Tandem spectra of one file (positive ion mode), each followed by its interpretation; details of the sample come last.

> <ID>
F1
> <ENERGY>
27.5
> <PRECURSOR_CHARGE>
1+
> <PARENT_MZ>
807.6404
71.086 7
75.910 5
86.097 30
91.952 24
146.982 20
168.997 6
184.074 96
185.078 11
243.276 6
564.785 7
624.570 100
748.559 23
The ion is C45H89N2NaO6P+. Class: Sphingolipids. Confidence 0.97. It comes off at 13.7 min.
Peak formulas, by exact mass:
  m/z 71.086 C5H11+
  m/z 86.097 C5H12N+
  m/z 146.982 C2H5NaO4P+
  m/z 748.559 C42H80NNaO6P+ (loss of C3H9N)

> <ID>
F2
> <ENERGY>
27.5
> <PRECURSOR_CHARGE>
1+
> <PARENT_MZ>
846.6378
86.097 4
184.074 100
C50H89NO7P+; most likely C50H88NO7P as [M+H]+. No structure assigned. Class: Glycerophospholipids. Confidence 0.99. It comes off at 13.8 min.
Peak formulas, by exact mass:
  m/z 86.097 C5H12N+
  m/z 184.074 C5H15NO4P+

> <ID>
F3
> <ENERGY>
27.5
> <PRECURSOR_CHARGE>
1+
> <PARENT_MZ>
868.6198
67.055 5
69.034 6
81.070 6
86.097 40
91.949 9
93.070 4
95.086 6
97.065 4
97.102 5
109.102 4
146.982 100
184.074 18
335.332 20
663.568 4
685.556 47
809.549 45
[M+Na]+ of PC O-42:7, C50H88NO7P. Another ion of the same compound would help confirm this. Confidence 0.93. It comes off at 13.8 min.
Peak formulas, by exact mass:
  m/z 67.055 C5H7+
  m/z 69.034 C4H5O+
  m/z 81.070 C6H9+
  m/z 86.097 C5H12N+
  m/z 93.070 C7H9+
  m/z 95.086 C7H11+
  m/z 97.065 C6H9O+
  m/z 97.102 C7H13+
  m/z 109.102 C8H13+
  m/z 146.982 C2H5NaO4P+
  m/z 809.549 C47H79NaO7P+ (loss of C3H9N)

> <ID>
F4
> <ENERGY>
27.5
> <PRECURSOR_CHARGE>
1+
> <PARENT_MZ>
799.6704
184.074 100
[M+H]+ of SM 41:2;O2, C46H91N2O6P. Confidence 0.97. It comes off at 13.8 min.
Peak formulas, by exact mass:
  m/z 184.074 C5H15NO4P+

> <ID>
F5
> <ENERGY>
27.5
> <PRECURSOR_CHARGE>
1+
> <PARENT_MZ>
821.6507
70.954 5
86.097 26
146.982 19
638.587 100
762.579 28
C46H91N2NaO6P+; most likely C46H91N2O6P as [M+Na]+. No structure assigned. Class: Sphingolipids. Confidence 0.96. It comes off at 13.8 min.
Peak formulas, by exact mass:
  m/z 86.097 C5H12N+
  m/z 146.982 C2H5NaO4P+
  m/z 762.579 C43H82NNaO6P+ (loss of C3H9N)

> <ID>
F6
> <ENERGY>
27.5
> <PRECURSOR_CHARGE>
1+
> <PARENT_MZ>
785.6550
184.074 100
sphingomyelin; SM 40:2;O2; C45H89N2O6P; [M+H]+. It comes off at 13.8 min.
Peak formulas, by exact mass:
  m/z 184.074 C5H15NO4P+

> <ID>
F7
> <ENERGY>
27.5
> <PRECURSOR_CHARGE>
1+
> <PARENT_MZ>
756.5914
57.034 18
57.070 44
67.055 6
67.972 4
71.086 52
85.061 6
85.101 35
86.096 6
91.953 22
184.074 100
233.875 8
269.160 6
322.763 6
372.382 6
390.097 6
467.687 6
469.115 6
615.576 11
The ion is C43H83NO7P+. Class: Glycerophospholipids. Confidence 0.97. It comes off at 13.8 min.
Peak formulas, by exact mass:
  m/z 57.034 C3H5O+
  m/z 57.070 C4H9+
  m/z 67.055 C5H7+
  m/z 71.086 C5H11+
  m/z 85.101 C6H13+
  m/z 86.096 C5H12N+
  m/z 184.074 C5H15NO4P+
  m/z 615.576 C41H75O3+

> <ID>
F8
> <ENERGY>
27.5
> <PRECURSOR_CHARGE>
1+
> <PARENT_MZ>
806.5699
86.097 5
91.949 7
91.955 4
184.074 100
PC 38:6, C46H80NO8P, [M+H]+; phosphatidylcholine by its class-specific fragments. It comes off at 13.8 min.
Peak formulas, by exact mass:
  m/z 86.097 C5H12N+
  m/z 184.074 C5H15NO4P+

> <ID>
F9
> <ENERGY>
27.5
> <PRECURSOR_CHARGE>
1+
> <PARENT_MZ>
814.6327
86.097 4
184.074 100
C46H89NO8P+; most likely C46H88NO8P as [M+H]+. No structure assigned. Class: Glycerophospholipids. Confidence 0.92. It comes off at 13.9 min.
Peak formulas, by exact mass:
  m/z 86.097 C5H12N+
  m/z 184.074 C5H15NO4P+

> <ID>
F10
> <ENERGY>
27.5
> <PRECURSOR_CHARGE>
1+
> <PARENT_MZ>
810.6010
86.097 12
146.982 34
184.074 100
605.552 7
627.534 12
The ion is C44H86NNaO8P+. Class: Glycerophospholipids. Confidence 0.95. It comes off at 13.9 min.
Peak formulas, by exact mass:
  m/z 86.097 C5H12N+
  m/z 146.982 C2H5NaO4P+

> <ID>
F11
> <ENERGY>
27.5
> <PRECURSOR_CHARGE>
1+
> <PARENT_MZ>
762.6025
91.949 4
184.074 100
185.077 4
Lipid: PC 34:0 (C42H84NO8P, [M+H]+). It comes off at 13.9 min.
Peak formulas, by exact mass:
  m/z 184.074 C5H15NO4P+

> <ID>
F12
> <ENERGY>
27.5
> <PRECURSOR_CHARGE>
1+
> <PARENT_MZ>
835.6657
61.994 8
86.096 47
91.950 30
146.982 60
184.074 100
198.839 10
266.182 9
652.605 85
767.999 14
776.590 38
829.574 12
The ion is C47H93N2NaO6P+. Confidence 0.98. It comes off at 13.9 min.
Peak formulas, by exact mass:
  m/z 86.096 C5H12N+
  m/z 146.982 C2H5NaO4P+
  m/z 776.590 C44H84NNaO6P+ (loss of C3H9N)

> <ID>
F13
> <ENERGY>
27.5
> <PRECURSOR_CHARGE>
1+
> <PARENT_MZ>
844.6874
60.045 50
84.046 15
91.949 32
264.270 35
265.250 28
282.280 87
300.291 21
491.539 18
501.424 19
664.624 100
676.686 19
C48H94NO10+; most likely C48H93NO10 as [M+H]+. No structure assigned. Confidence 0.95. It comes off at 13.9 min.
Peak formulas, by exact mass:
  m/z 60.045 C2H6NO+
  m/z 264.270 C18H34N+
  m/z 282.280 C18H36NO+
  m/z 300.291 C18H38NO2+
  m/z 664.624 C42H82NO4+

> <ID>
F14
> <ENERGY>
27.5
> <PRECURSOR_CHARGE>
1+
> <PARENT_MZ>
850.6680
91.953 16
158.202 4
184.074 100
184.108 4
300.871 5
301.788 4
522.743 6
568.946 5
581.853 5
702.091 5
[M+H]+ of PC O-42:5, C50H92NO7P (rule-based lipid annotation). Sum composition; the individual chains are not resolved. It comes off at 13.9 min.
Peak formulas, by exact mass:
  m/z 184.074 C5H15NO4P+

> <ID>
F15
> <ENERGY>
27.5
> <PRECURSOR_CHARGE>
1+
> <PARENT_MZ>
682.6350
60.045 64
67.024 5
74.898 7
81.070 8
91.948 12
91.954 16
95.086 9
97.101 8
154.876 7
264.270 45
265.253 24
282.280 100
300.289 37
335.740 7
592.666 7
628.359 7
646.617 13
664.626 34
C42H84NO5+; most likely C42H83NO5 as [M+H]+. No structure assigned. Class: Sphingolipids. Confidence 0.97. It comes off at 14.0 min.
Peak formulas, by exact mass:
  m/z 60.045 C2H6NO+
  m/z 81.070 C6H9+
  m/z 95.086 C7H11+
  m/z 97.101 C7H13+
  m/z 264.270 C18H34N+
  m/z 265.253 C18H33O+
  m/z 282.280 C18H36NO+
  m/z 300.289 C18H38NO2+
  m/z 646.617 C42H80NO3+ (loss of 2 H2O)
  m/z 664.626 C42H82NO4+ (loss of H2O)

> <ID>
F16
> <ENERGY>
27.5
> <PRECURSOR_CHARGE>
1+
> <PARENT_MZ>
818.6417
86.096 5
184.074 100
The ion is C47H90NNaO6P+. Another ion of the same compound would help confirm this. Confidence 0.96. It comes off at 14.0 min.
Peak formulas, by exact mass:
  m/z 86.096 C5H12N+

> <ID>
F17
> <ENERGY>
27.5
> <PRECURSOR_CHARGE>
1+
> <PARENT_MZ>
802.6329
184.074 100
PC 37:1, C45H88NO8P, [M+H]+; phosphatidylcholine by its class-specific fragments. It comes off at 14.0 min.
Peak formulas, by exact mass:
  m/z 184.074 C5H15NO4P+

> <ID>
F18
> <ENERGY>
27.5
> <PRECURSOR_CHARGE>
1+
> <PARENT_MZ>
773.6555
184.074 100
[M+H]+ of SM 39:1;O2, C44H89N2O6P. Confidence 0.97. It comes off at 14.0 min.
Peak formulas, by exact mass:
  m/z 184.074 C5H15NO4P+

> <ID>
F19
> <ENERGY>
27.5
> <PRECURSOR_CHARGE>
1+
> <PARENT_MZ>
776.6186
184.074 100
Lipid: PC 35:0 (C43H86NO8P, [M+H]+). Only the total of carbons and double bonds is known. It comes off at 14.0 min.
Peak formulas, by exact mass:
  m/z 184.074 C5H15NO4P+

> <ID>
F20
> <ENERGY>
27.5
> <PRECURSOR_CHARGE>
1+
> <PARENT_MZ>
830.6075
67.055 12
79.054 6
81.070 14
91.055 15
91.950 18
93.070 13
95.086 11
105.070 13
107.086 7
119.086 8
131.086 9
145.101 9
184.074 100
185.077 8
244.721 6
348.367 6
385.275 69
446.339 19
The ion is C49H85NO7P+. Class: Glycerophospholipids. Confidence 0.99. It comes off at 14.0 min.
Peak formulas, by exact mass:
  m/z 67.055 C5H7+
  m/z 79.054 C6H7+
  m/z 81.070 C6H9+
  m/z 91.055 C7H7+
  m/z 93.070 C7H9+
  m/z 95.086 C7H11+
  m/z 105.070 C8H9+
  m/z 107.086 C8H11+
  m/z 119.086 C9H11+
  m/z 131.086 C10H11+
  m/z 145.101 C11H13+
  m/z 184.074 C5H15NO4P+
  m/z 446.339 C24H49NO4P+

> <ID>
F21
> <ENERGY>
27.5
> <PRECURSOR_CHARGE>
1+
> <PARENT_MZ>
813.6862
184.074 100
Lipid: SM 42:2;O2 (C47H93N2O6P, [M+H]+). It comes off at 14.1 min.
Peak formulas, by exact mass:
  m/z 184.074 C5H15NO4P+

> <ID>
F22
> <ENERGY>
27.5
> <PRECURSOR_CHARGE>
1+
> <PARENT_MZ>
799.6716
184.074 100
Lipid: SM 41:2;O2 (C46H91N2O6P, [M+H]+). It comes off at 14.2 min.
Peak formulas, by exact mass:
  m/z 184.074 C5H15NO4P+

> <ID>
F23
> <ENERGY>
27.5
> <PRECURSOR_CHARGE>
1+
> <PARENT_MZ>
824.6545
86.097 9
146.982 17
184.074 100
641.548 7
[M+H]+ of PC O-40:4, C48H90NO7P. Confidence 0.91. It comes off at 14.2 min.
Peak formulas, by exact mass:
  m/z 86.097 C5H12N+
  m/z 184.074 C5H15NO4P+
  m/z 641.548 C42H73O4+

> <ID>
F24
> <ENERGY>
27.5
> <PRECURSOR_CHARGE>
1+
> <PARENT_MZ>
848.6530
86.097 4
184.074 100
ether phosphatidylcholine; PC O-42:6; C50H90NO7P; [M+H]+. It comes off at 14.2 min.
Peak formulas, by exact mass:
  m/z 86.097 C5H12N+
  m/z 184.074 C5H15NO4P+

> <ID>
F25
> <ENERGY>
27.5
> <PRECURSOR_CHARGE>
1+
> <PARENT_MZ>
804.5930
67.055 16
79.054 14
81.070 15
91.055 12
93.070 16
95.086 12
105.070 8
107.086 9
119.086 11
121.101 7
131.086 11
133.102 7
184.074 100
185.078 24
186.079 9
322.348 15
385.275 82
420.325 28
The ion is C47H83NO7P+. Confidence 1.00. It comes off at 14.2 min.
Peak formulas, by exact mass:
  m/z 67.055 C5H7+
  m/z 79.054 C6H7+
  m/z 81.070 C6H9+
  m/z 91.055 C7H7+
  m/z 93.070 C7H9+
  m/z 95.086 C7H11+
  m/z 105.070 C8H9+
  m/z 107.086 C8H11+
  m/z 119.086 C9H11+
  m/z 121.101 C9H13+
  m/z 131.086 C10H11+
  m/z 133.102 C10H13+
  m/z 184.074 C5H15NO4P+
  m/z 322.348 C22H44N+

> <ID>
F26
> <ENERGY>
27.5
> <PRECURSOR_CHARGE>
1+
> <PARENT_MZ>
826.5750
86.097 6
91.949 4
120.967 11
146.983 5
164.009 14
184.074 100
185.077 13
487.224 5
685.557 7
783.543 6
The ion is C47H82NNaO7P+. Class: Glycerophospholipids. Another ion of the same compound would help confirm this. Confidence 0.92. It comes off at 14.2 min.
Peak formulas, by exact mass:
  m/z 86.097 C5H12N+
  m/z 146.983 C2H5NaO4P+
  m/z 164.009 C2H8NNaO4P+
  m/z 487.224 C25H37NaO6P+

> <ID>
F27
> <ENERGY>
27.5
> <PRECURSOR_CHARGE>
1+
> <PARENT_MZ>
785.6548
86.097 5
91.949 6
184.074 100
sphingomyelin; SM 40:2;O2; C45H89N2O6P; [M+H]+. It comes off at 14.2 min.
Peak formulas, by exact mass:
  m/z 86.097 C5H12N+
  m/z 184.074 C5H15NO4P+

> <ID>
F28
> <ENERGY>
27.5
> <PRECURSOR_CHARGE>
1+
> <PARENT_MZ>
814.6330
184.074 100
C46H89NO8P+; most likely C46H88NO8P as [M+H]+. No structure assigned. Class: Glycerophospholipids. Confidence 1.00. It comes off at 14.2 min.
Peak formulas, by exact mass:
  m/z 184.074 C5H15NO4P+

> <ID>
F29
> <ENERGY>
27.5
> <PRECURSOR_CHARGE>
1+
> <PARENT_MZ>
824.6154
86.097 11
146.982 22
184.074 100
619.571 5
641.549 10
C47H87NO8P+; most likely C47H86NO8P as [M+H]+. No structure assigned. Class: Glycerophospholipids. Confidence 0.96. It comes off at 14.2 min.
Peak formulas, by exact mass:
  m/z 86.097 C5H12N+
  m/z 184.074 C5H15NO4P+

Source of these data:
Sample origin: Mus musculus
Mass spectrometer: Thermo Q Exactive Orbitrap
Treatment: vehicle
Medium: control diet
Material: blood plasma
This injection: chromatography: Reversed phase; Thermo Acclaim C30 (150 x 2.1mm,3um); sample source: Plasma
Study: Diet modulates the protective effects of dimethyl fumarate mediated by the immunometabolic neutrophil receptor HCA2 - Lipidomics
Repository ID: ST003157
